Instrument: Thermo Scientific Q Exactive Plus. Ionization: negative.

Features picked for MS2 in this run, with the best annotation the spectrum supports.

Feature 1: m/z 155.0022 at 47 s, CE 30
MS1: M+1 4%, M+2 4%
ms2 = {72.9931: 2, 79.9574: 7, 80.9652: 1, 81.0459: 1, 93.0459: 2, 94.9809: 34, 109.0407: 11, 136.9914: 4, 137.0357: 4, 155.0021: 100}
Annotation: The ion is C3H7O5S-. Likely class: Organic sulfonic acids and derivatives. Estimated probability 1.00.

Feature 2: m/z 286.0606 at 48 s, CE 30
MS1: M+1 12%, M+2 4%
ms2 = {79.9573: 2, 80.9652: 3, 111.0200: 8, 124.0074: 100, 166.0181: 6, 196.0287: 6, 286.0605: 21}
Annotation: Likely formula C8H17NO8S ([M-H]-, ion C8H16NO8S-). Estimated probability 0.99.

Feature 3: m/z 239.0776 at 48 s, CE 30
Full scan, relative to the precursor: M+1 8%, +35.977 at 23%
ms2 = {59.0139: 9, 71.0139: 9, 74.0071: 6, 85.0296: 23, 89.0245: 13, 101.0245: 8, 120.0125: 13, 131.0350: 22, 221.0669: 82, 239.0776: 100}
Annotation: Likely formula C8H16O8 ([M-H]-, ion C8H15O8-). Estimated probability 0.95.
Ranked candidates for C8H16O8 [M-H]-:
2,4,5,6,7,8-hexahydroxyoctanoic acid, O=C(O)C(O)CC(O)C(O)C(O)C(O)CO (in silico): 0.09
3,4,5,6,7,8-hexahydroxyoctanoic acid, O=C(O)CC(O)C(O)C(O)C(O)C(O)CO: 0.05
O=C(O)C(O)(CC(O)CO)C(O)C(O)CO (in silico): 0.03
not listed: 0.83

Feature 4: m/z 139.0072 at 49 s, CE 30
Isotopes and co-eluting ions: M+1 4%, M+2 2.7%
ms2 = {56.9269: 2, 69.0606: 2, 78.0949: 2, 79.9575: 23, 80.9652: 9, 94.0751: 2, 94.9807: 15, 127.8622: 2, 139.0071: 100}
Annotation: Likely formula C3H8O4S ([M-H]-, ion C3H7O4S-). Estimated probability 0.92.
Ranked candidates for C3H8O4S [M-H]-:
2-hydroxypropane-1-sulfonic acid, CC(O)CS(=O)(=O)O: 0.08
3-hydroxypropane-1-sulfonic acid, O=S(=O)(O)CCCO: 0.06
not listed: 0.86

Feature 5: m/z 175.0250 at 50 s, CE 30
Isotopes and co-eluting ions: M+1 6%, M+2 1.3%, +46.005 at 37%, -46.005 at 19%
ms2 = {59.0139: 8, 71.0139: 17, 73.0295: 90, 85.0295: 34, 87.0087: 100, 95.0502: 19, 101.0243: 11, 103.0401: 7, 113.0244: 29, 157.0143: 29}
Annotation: The ion is C6H7O6-. Estimated probability 1.00.

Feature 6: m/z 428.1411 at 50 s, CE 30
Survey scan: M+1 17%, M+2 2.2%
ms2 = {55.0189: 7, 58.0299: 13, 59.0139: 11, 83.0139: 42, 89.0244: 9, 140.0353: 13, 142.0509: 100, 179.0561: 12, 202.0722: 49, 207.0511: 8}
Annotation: The ion is C15H26NO13-. Likely class: Organooxygen compounds. Estimated probability 0.99.

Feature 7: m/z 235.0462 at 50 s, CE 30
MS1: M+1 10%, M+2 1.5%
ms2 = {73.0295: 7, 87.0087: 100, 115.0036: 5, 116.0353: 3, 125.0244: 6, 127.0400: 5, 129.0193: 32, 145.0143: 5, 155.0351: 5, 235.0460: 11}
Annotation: Likely formula C8H12O8 ([M-H]-, ion C8H11O8-). Estimated probability 0.99.
Ranked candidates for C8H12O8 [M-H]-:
O=C(CO)C1OC(O)(C(=O)O)CC(O)C1O (in silico): 0.13
2,4,5-trihydroxy-4-methyloxane-2,6-dicarboxylic acid, CC1(O)CC(O)(C(=O)O)OC(C(=O)O)C1O: 0.06
O=C(O)C(=O)CC(O)C(O)C(O)C(=O)CO (in silico): 0.03
not listed: 0.78

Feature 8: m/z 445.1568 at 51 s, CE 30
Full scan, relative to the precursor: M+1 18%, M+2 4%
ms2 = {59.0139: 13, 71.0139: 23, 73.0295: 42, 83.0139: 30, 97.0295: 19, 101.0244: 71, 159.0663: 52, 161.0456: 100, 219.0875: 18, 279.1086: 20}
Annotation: The ion is C16H29O14-. Likely class: Organooxygen compounds. Estimated probability 0.99.

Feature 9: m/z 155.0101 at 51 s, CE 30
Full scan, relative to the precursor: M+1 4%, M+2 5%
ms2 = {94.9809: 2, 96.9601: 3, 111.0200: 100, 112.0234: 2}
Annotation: Likely formula C5H4N2O4 ([M-H]-, ion C5H3N2O4-). Estimated probability 0.99.
Ranked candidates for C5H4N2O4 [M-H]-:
Orotic acid, O=C(O)c1cc(O)nc(O)n1: 0.36
not listed: 0.64

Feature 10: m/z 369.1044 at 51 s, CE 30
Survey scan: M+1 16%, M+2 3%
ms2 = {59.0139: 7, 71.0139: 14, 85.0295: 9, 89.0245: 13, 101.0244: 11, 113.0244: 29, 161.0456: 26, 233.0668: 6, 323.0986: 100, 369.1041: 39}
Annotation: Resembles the [M+HCOO]- spectrum of Trehalose (OCC1OC(OC2OC(CO)C(O)C(O)C2O)C(O)C(O)C1O, m/z 387.1144); the precursor differs by -H2O. That gives C13H21O12-. Treat the relationship as a lead only.

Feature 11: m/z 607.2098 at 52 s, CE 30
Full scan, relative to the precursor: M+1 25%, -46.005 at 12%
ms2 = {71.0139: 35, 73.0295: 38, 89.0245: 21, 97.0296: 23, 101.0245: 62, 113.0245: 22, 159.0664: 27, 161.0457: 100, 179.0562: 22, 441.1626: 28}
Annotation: The ion is C22H39O19-. Likely class: Organooxygen compounds. Estimated probability 0.97.

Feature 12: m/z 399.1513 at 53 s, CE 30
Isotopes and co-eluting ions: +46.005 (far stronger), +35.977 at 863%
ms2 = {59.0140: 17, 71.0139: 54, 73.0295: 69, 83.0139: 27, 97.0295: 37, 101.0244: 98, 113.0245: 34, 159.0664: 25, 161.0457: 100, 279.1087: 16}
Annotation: The ion is C15H27O12-. Estimated probability 1.00.
